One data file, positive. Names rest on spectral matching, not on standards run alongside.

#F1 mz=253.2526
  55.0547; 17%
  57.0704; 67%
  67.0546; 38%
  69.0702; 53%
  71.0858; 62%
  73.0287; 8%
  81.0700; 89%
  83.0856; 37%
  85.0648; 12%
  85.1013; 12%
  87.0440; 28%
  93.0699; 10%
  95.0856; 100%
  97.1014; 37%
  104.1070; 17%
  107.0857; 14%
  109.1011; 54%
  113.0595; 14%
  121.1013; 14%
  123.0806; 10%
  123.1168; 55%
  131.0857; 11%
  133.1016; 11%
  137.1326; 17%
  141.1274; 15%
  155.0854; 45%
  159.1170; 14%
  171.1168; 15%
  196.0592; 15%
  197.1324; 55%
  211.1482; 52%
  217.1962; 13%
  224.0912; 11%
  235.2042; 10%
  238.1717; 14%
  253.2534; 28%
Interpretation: Ion formula C17H33O+; adduct and structure open. RT 5.5 min.

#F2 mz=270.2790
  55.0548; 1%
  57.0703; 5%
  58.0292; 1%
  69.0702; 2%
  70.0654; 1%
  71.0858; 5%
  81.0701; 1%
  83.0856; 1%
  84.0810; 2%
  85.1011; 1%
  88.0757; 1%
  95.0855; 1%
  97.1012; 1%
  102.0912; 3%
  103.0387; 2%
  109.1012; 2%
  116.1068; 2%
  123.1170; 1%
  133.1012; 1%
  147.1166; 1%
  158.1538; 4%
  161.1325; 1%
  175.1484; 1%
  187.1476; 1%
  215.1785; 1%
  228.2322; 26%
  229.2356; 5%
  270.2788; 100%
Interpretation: Ion C17H36NO+, likely [M+H]+ of C17H35NO; structure open. RT 5.7 min.

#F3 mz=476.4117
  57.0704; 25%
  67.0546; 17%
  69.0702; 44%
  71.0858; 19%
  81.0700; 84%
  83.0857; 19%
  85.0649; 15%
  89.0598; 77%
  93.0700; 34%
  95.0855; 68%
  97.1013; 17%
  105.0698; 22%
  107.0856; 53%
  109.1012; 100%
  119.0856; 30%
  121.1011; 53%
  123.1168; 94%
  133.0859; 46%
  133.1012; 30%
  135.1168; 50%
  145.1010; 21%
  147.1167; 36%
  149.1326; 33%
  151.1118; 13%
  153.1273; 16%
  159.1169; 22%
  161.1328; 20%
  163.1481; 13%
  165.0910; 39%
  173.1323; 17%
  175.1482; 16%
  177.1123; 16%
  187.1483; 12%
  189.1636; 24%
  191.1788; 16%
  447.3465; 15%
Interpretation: Ion C30H54NO3+, likely [M+NH4]+ of C30H50O3; structure open. Class: Prenol lipids. RT 5.6 min.

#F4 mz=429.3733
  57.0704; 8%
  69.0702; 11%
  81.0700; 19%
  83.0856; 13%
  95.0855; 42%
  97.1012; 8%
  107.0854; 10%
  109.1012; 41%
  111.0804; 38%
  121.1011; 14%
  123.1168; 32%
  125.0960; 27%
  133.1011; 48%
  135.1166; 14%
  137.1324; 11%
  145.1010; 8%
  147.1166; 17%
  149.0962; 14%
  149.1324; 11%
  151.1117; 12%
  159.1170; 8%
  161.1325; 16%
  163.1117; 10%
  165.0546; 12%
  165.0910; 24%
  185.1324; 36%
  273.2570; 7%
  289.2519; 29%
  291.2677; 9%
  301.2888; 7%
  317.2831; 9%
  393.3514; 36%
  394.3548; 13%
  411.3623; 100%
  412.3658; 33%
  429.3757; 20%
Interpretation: Ion formula C29H49O2+; adduct and structure open. Class: Steroids and steroid derivatives. RT 5.7 min.

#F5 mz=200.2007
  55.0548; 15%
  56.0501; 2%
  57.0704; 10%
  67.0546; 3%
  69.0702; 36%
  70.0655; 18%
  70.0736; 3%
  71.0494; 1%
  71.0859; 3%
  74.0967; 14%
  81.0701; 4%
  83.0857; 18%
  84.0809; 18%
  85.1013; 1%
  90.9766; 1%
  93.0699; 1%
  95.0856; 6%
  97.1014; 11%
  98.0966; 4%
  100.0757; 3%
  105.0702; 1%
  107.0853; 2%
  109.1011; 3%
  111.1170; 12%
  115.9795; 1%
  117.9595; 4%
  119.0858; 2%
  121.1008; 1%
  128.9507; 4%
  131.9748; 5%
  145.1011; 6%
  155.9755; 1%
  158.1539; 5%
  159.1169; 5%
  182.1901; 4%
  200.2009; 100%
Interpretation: Ion formula C12H26NO+; adduct and structure open. RT 5.5 min.

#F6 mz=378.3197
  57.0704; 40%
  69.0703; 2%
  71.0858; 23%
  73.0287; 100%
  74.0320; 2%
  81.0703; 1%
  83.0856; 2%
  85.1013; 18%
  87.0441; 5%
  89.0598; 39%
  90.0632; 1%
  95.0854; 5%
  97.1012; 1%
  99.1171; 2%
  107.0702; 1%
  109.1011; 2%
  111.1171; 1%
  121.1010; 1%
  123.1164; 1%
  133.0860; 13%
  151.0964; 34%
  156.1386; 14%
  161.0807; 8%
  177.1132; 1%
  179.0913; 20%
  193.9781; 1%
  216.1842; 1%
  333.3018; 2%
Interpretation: Ion C20H44NO5+, likely [M+NH4]+ of C20H40O5; structure open. RT 5.7 min.
Chance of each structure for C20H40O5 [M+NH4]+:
- CCCCCCCCCCCCCOCCOCCOCCOC=O (in silico) 17%
- none of these 83%

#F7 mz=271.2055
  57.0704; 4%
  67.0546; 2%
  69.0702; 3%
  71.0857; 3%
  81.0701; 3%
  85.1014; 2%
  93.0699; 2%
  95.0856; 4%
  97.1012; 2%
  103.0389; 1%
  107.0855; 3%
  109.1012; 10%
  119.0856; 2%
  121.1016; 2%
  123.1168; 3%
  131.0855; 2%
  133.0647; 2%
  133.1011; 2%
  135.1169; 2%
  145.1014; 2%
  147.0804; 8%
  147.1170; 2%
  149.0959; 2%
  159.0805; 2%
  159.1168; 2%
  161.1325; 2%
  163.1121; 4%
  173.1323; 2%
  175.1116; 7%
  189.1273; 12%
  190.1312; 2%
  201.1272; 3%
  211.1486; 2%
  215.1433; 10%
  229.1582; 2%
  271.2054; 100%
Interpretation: Ion formula C19H27O+; adduct and structure open. RT 5.5 min.

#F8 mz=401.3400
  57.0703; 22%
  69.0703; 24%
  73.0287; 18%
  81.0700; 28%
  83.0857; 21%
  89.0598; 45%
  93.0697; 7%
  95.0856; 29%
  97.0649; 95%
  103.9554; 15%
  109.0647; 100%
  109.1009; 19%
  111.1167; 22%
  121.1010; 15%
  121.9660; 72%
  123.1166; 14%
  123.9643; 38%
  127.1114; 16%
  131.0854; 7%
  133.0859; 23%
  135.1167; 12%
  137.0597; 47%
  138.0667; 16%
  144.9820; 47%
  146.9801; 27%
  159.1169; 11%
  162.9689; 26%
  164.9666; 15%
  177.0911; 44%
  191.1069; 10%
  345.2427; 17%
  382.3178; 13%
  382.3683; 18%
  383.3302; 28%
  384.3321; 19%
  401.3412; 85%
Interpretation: Ion formula C27H45O2+; adduct and structure open. Class: Steroids and steroid derivatives. RT 5.7 min.
Chance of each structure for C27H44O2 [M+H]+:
- Calcidiol, C=C1CCC(O)CC1=CC=C1CCCC2(C)C1CCC2C(C)CCCC(C)(C)O 10%
- CC(C)CC(O)CC(C)C1CCC2C3CCC4=CC(=O)CCC4(C)C3CCC12C 9%
- CCC(CCC(C)(C)O)C1CCC2C3CCC4=CC(=O)CCC4(C)C3CCC12C 8%
- CC(C)CCC(O)C(C)C1CCC2C3CCC4=CC(=O)CCC4(C)C3CCC12C 5%
- none of these 68%

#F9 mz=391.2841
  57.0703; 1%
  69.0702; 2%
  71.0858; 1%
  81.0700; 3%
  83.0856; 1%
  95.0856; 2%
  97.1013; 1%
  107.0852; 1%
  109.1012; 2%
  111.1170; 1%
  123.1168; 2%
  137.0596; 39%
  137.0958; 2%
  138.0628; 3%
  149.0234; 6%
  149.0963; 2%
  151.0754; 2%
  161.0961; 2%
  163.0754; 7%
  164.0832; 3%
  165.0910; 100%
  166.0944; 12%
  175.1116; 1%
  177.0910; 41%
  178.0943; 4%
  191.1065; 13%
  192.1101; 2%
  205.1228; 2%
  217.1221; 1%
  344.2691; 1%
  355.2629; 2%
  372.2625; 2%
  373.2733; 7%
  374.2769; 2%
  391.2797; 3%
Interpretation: Best ion formula, uncertain: C24H39O4+. Another ion of the same compound would help confirm this. RT 5.4 min.

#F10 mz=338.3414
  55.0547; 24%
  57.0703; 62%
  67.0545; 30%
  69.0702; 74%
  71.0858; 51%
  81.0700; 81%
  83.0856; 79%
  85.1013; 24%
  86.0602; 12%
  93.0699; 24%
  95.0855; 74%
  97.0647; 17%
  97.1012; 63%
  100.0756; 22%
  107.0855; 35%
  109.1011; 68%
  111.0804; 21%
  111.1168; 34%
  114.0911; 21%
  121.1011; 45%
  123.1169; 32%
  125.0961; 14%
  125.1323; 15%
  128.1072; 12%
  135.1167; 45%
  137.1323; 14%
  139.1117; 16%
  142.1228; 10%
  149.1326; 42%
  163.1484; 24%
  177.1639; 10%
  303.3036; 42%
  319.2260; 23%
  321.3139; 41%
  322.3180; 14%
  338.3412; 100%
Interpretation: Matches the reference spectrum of FA 22:1 amide: C22H43NO, ion [M+H]+. Class: fatty acid amide. RT 5.6 min.

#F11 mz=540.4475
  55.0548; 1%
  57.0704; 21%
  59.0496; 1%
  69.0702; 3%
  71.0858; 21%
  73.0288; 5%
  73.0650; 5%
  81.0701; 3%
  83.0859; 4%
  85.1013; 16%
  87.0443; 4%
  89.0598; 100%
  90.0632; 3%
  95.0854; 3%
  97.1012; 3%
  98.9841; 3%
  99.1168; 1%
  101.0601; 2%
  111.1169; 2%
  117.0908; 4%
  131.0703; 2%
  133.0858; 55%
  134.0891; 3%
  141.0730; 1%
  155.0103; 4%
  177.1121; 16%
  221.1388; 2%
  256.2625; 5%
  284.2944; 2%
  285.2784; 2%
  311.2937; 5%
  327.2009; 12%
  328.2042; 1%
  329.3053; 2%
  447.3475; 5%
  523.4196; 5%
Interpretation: Ion C28H62NO8+, likely [M+NH4]+ of C28H58O8; structure open. Class: Organooxygen compounds. RT 5.7 min.
Chance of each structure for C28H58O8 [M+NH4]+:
- CCCCCCCCCCCCCCOCCOCCOCCOCCOCCOCCOCCO 48%
- none of these 52%

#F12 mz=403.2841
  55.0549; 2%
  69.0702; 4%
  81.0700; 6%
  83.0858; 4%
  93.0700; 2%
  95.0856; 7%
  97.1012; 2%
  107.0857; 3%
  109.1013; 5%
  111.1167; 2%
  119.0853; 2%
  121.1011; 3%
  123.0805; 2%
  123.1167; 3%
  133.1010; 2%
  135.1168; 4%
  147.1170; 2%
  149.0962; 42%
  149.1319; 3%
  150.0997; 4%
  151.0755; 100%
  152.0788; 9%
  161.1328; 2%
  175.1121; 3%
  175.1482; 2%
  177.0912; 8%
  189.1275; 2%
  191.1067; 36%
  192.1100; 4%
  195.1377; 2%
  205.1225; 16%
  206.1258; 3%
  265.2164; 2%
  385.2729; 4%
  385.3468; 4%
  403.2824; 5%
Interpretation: Ion formula C25H39O4+; adduct and structure open. Class: Prenol lipids. RT 5.4 min.

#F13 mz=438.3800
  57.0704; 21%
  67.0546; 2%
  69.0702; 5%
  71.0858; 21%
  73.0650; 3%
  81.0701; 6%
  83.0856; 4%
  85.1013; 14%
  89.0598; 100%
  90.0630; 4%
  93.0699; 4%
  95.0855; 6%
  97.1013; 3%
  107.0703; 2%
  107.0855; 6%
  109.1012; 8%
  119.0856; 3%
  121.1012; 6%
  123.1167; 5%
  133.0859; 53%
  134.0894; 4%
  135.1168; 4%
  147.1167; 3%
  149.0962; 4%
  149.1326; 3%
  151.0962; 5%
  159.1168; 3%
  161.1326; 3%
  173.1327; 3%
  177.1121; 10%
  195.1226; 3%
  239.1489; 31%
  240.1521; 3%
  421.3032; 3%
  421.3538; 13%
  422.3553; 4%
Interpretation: Ion C23H52NO6+, likely [M+NH4]+ of C23H48O6; structure open. Class: Organooxygen compounds. RT 5.6 min.
Chance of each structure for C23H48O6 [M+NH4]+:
- 2-[2-[2-[2-(2-tridecoxyethoxy)ethoxy]ethoxy]ethoxy]ethanol, CCCCCCCCCCCCCOCCOCCOCCOCCOCCO 49%
- none of these 51%

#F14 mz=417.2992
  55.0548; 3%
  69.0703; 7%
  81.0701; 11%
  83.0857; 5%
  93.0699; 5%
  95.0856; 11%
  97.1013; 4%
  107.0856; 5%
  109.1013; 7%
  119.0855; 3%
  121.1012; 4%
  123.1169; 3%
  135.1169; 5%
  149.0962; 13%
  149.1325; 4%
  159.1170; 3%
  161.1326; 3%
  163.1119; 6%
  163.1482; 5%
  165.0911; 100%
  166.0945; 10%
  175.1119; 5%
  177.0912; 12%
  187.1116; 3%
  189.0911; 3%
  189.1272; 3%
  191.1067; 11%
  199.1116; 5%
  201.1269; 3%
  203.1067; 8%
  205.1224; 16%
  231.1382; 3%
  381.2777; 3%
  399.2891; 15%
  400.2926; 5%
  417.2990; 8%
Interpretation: Ion formula C26H41O4+; adduct and structure open. Class: Prenol lipids. RT 5.4 min.

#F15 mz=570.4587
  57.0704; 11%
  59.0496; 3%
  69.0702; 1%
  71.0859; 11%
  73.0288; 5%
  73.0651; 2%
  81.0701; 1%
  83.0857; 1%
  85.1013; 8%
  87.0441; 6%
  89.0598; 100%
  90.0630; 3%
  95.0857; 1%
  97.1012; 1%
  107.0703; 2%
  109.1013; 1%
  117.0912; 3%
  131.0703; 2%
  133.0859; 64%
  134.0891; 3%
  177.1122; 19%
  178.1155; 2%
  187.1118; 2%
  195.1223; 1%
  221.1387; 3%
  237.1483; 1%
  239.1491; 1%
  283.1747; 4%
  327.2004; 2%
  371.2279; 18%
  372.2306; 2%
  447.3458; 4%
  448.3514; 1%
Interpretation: Ion C29H64NO9+, likely [M+NH4]+ of C29H60O9; structure open. Class: Organooxygen compounds. RT 5.5 min.
Chance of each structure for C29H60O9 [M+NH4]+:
- CCCCCCCCCCCC(C)OCCOCCOCCOCCOCCOCCOCCOCCO 26%
- CCCCCCCCCCCCCOCCOCCOCCOCCOCCOCCOCCOCCO 14%
- CCCCCCCCCCC(CC)OCCOCCOCCOCCOCCOCCOCCOCCO (in silico) 4%
- CCCCCCC(CCCCCC)OCCOCCOCCOCCOCCOCCOCCOCCO (in silico) 3%
- none of these 53%

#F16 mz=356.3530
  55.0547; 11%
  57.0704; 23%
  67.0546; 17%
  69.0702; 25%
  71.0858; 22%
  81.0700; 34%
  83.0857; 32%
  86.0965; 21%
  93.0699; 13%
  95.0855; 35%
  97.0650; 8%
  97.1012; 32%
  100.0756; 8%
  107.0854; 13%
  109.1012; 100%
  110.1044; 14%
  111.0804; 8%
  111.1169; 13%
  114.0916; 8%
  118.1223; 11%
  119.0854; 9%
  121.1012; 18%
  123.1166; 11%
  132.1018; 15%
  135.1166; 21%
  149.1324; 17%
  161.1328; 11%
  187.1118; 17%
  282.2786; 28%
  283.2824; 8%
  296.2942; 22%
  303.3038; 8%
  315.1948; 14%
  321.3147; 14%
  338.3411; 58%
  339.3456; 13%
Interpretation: Ion C22H46NO2+, likely [M+H]+ of C22H45NO2; structure open. RT 5.6 min.

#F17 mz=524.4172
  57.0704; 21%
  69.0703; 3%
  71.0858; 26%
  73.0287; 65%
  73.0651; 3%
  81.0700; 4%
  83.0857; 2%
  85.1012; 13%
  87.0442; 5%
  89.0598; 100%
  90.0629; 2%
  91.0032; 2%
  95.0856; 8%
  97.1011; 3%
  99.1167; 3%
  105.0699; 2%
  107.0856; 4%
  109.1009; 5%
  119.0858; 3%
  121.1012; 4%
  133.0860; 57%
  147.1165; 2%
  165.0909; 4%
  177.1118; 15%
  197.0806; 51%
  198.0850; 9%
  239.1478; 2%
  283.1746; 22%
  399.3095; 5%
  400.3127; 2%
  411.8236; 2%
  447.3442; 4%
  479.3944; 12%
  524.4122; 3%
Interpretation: Ion C27H58NO8+, likely [M+NH4]+ of C27H54O8; structure open. Class: Carboxylic acids and derivatives. RT 5.8 min.
Chance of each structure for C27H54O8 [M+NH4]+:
- CCCCCCCCCCCCCCOCCOCCOCCOCCOCCOCCOC=O (in silico) 14%
- none of these 86%

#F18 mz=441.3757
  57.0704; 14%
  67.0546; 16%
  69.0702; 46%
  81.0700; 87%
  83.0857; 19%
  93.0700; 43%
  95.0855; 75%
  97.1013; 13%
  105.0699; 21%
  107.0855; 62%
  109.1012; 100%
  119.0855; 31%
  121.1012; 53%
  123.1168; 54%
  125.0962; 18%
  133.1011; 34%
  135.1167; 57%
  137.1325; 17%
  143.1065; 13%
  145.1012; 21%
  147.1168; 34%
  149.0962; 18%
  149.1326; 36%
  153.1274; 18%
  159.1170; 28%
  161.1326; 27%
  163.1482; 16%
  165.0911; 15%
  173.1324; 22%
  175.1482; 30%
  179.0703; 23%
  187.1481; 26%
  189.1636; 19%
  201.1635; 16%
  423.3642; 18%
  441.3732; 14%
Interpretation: Ion C30H49O2+, likely [M+H]+ of C30H48O2; structure open. Class: Prenol lipids. RT 5.6 min.
Chance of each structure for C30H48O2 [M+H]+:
- allobetulone, CC1(C)CCC23CCC4(C)C(CCC5C6(C)CCC(=O)C(C)(C)C6CCC54C)C2C1OC3 8%
- Canophyllal, CC1C(=O)CCC2C1(C)CCC1C2(C)CCC2(C)C3CC(C)(C)CCC3(C=O)CCC12C 6%
- none of these 86%

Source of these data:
Species: Rattus norvegicus
MS platform: Q Exactive
Material: feces
Project: ONR RatStudy
